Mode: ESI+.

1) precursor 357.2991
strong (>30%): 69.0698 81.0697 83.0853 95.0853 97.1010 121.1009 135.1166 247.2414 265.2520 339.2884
C21H40O4, seen as [M+H]+: MG 18:1. Double-bond position and branching are not determined. Compound class: monoacylglycerol. Observed at 385 s.
Fragment ions: 69.0698 = C5H9+; 81.0697 = C6H9+; 83.0853 = C6H11+; 95.0853 = C7H11+; 97.1010 = C7H13+; 121.1009 = C9H13+; 135.1166 = C10H15+; 247.2414 = C18H31+; 265.2520 = C18H33O+ (loss of C3H8O3); 339.2884 = C21H39O3+ (loss of H2O)

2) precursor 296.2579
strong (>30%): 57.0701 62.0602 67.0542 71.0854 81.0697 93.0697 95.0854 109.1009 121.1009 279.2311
Lipid: NAE 16:2 (C18H33NO2, [M+H]+). Observed at 387 s.
Fragment ions: 57.0701 = C4H9+; 62.0602 = C2H8NO+; 67.0542 = C5H7+; 71.0854 = C5H11+; 81.0697 = C6H9+; 93.0697 = C7H9+; 95.0854 = C7H11+; 109.1009 = C8H13+; 121.1009 = C9H13+; 279.2311 = C18H31O2+ (loss of NH3)

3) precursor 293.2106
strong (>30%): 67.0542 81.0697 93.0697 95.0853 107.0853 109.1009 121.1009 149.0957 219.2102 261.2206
Ion formula C18H29O3+; adduct and structure open. Likely class: Fatty Acyls. Observed at 387 s.
Fragment ions: 67.0542 = C5H7+; 81.0697 = C6H9+; 93.0697 = C7H9+; 95.0853 = C7H11+; 107.0853 = C8H11+; 109.1009 = C8H13+; 121.1009 = C9H13+; 149.0957 = C10H13O+; 219.2102 = C16H27+ (loss of C2H2O3)

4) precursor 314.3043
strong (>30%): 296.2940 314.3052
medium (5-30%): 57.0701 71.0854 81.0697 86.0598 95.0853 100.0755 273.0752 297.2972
Likely formula C19H39NO2 ([M+H]+, ion C19H40NO2+). Observed at 387 s.
Fragment ions: 57.0701 = C4H9+; 71.0854 = C5H11+; 81.0697 = C6H9+; 86.0598 = C4H8NO+; 95.0853 = C7H11+; 100.0755 = C5H10NO+; 296.2940 = C19H38NO+ (loss of H2O); 314.3052 = C19H40NO2+ precursor

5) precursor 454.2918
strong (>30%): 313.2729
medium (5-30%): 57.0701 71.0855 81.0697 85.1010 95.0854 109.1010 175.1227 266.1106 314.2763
Fragments are those of a lysophosphatidylethanolamine. Mass fits LPE 16:0, C21H44NO7P, as [M+H]+. Observed at 378 s.
Fragment ions: 57.0701 = C4H9+; 71.0855 = C5H11+; 81.0697 = C6H9+; 85.1010 = C6H13+; 95.0854 = C7H11+; 109.1010 = C8H13+; 313.2729 = C19H37O3+

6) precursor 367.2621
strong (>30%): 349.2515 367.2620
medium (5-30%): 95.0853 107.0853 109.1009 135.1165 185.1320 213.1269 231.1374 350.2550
Ion formula C25H35O2+; adduct and structure open. Likely class: Prenol lipids. Observed at 376 s.
Fragment ions: 95.0853 = C7H11+; 107.0853 = C8H11+; 109.1009 = C8H13+; 135.1165 = C10H15+; 185.1320 = C14H17+; 213.1269 = C15H17O+; 231.1374 = C15H19O2+; 349.2515 = C25H33O+ (loss of H2O); 367.2620 = C25H35O2+ precursor

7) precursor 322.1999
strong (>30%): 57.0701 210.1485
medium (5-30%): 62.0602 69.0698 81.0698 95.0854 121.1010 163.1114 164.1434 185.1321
Ion formula C18H28NO4+; adduct and structure open. Observed at 377 s.
Fragment ions: 57.0701 = C4H9+; 69.0698 = C5H9+; 81.0698 = C6H9+; 95.0854 = C7H11+; 121.1010 = C9H13+; 163.1114 = C11H15O+; 164.1434 = C11H18N+; 185.1321 = C14H17+; 210.1485 = C12H20NO2+

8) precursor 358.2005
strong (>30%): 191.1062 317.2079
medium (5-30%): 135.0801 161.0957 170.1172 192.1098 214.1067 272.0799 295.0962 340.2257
Ion formula C21H28NO4+; adduct and structure open. Likely class: Benzene and substituted derivatives. Observed at 376 s.
Fragment ions: 135.0801 = C9H11O+; 161.0957 = C11H13O+; 170.1172 = C9H16NO2+; 191.1062 = C12H15O2+; 214.1067 = C10H16NO4+

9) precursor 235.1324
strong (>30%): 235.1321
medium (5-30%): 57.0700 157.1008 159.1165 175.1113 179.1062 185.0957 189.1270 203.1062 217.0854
Ion formula C14H19O3+; adduct and structure open. Likely class: Pyrans. Observed at 388 s.
Fragment ions: 57.0700 = C4H9+; 157.1008 = C12H13+ (loss of C2H6O3); 159.1165 = C12H15+ (loss of C2H4O3); 175.1113 = C12H15O+ (loss of C2H4O2); 179.1062 = C11H15O2+ (loss of C3H4O); 185.0957 = C13H13O+ (loss of CH6O2); 189.1270 = C13H17O+ (loss of CH2O2); 203.1062 = C13H15O2+ (loss of CH4O); 235.1321 = C14H19O3+ precursor

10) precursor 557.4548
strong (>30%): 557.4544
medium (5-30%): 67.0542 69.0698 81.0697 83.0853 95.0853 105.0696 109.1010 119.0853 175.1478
Level 3: related to DG 36:6, with -C3H4O (-56.0262 Da). Formula C36H60O4, [M+H]+. Treat the relationship as a lead only. Observed at 384 s.
Fragment ions: 67.0542 = C5H7+; 69.0698 = C5H9+; 81.0697 = C6H9+; 83.0853 = C6H11+; 95.0853 = C7H11+; 105.0696 = C8H9+; 109.1010 = C8H13+; 119.0853 = C9H11+; 175.1478 = C13H19+; 557.4544 = C36H61O4+ precursor

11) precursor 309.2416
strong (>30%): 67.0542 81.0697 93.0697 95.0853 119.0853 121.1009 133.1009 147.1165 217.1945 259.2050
Ion formula C19H33O3+; adduct and structure open. Observed at 376 s.
Fragment ions: 67.0542 = C5H7+; 81.0697 = C6H9+; 93.0697 = C7H9+; 95.0853 = C7H11+; 119.0853 = C9H11+; 121.1009 = C9H13+; 133.1009 = C10H13+; 147.1165 = C11H15+; 217.1945 = C16H25+ (loss of C3H8O3); 259.2050 = C18H27O+ (loss of CH6O2)

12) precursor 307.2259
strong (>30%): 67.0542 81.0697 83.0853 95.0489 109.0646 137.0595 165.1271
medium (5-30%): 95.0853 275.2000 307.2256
Ion formula C19H31O3+; adduct and structure open. Observed at 388 s.
Fragment ions: 67.0542 = C5H7+; 81.0697 = C6H9+; 83.0853 = C6H11+; 95.0489 = C6H7O+; 95.0853 = C7H11+; 109.0646 = C7H9O+; 137.0595 = C8H9O2+; 165.1271 = C11H17O+; 275.2000 = C18H27O2+ (loss of CH4O); 307.2256 = C19H31O3+ precursor

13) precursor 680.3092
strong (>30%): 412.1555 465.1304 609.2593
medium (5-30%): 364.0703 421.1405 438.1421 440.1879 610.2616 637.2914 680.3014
Not annotated. Observed at 380 s.

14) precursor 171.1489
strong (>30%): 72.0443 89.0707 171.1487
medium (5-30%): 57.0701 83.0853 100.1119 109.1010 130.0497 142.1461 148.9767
Likely formula C9H18N2O ([M+H]+, ion C9H19N2O+). Observed at 377 s.
Fragment ions: 57.0701 = C4H9+; 72.0443 = C3H6NO+ (loss of C6H13N); 83.0853 = C6H11+ (loss of C3H8N2O); 89.0707 = C3H9N2O+ (loss of C6H10); 100.1119 = C6H14N+ (loss of C3H5NO); 109.1010 = C8H13+ (loss of CH6N2O); 171.1487 = C9H19N2O+ precursor

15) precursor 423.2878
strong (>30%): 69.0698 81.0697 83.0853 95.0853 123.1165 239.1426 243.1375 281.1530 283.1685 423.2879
Ion formula C28H39O3+; adduct and structure open. Observed at 379 s.
Fragment ions: 69.0698 = C5H9+; 81.0697 = C6H9+; 83.0853 = C6H11+; 95.0853 = C7H11+; 123.1165 = C9H15+; 239.1426 = C17H19O+; 243.1375 = C16H19O2+; 281.1530 = C19H21O2+; 283.1685 = C19H23O2+; 423.2879 = C28H39O3+ precursor

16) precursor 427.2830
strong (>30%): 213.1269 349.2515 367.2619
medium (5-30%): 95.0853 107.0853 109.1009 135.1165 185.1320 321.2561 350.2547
Ion formula C27H39O4+; adduct and structure open. Observed at 375 s.
Fragment ions: 95.0853 = C7H11+; 107.0853 = C8H11+; 109.1009 = C8H13+; 135.1165 = C10H15+; 185.1320 = C14H17+; 213.1269 = C15H17O+; 321.2561 = C24H33+; 349.2515 = C25H33O+ (loss of C2H6O3); 367.2619 = C25H35O2+ (loss of C2H4O2)

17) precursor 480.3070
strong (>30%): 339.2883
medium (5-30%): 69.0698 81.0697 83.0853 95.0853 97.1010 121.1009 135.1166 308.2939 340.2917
Fragments are those of a lysophosphatidylethanolamine. Mass fits LPE 18:1, C23H46NO7P, as [M+H]+. Observed at 387 s.
Fragment ions: 69.0698 = C5H9+; 81.0697 = C6H9+; 83.0853 = C6H11+; 95.0853 = C7H11+; 97.1010 = C7H13+; 121.1009 = C9H13+; 135.1166 = C10H15+; 308.2939 = C20H38NO+; 339.2883 = C21H39O3+

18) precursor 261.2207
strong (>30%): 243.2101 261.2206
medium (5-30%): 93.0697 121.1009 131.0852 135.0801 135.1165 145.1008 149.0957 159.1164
Ion formula C18H29O+; adduct and structure open. Likely class: Fatty Acyls. Observed at 388 s.
Fragment ions: 93.0697 = C7H9+; 121.1009 = C9H13+; 131.0852 = C10H11+; 135.0801 = C9H11O+; 135.1165 = C10H15+; 145.1008 = C11H13+; 149.0957 = C10H13O+; 159.1164 = C12H15+; 243.2101 = C18H27+ (loss of H2O); 261.2206 = C18H29O+ precursor

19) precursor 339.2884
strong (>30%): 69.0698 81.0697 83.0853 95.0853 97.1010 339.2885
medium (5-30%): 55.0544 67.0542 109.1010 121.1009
Ion formula C21H39O3+; adduct and structure open. Likely class: Glycerolipids. Observed at 385 s.
Fragment ions: 55.0544 = C4H7+; 67.0542 = C5H7+; 69.0698 = C5H9+; 81.0697 = C6H9+; 83.0853 = C6H11+; 95.0853 = C7H11+; 97.1010 = C7H13+; 109.1010 = C8H13+; 121.1009 = C9H13+; 339.2885 = C21H39O3+ precursor

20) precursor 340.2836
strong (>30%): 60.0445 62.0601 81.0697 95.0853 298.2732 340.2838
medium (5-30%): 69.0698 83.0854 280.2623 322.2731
Ion formula C20H38NO3+; adduct and structure open. Observed at 378 s.
Fragment ions: 60.0445 = C2H6NO+; 62.0601 = C2H8NO+; 69.0698 = C5H9+; 81.0697 = C6H9+; 83.0854 = C6H11+; 95.0853 = C7H11+; 280.2623 = C18H34NO+ (loss of C2H4O2); 298.2732 = C18H36NO2+ (loss of C2H2O); 322.2731 = C20H36NO2+ (loss of H2O); 340.2838 = C20H38NO3+ precursor

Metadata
Organism or sample type: Alternaria
Mass spectrometer: Q Exactive
Sample metadata: material: fungal culture extract; method: C18 reverse phase, positive ESI, Q Exactive; time: 3 weeks; extract: ethyl acetate
Study: Chemical and Genetic Fungal Diversity
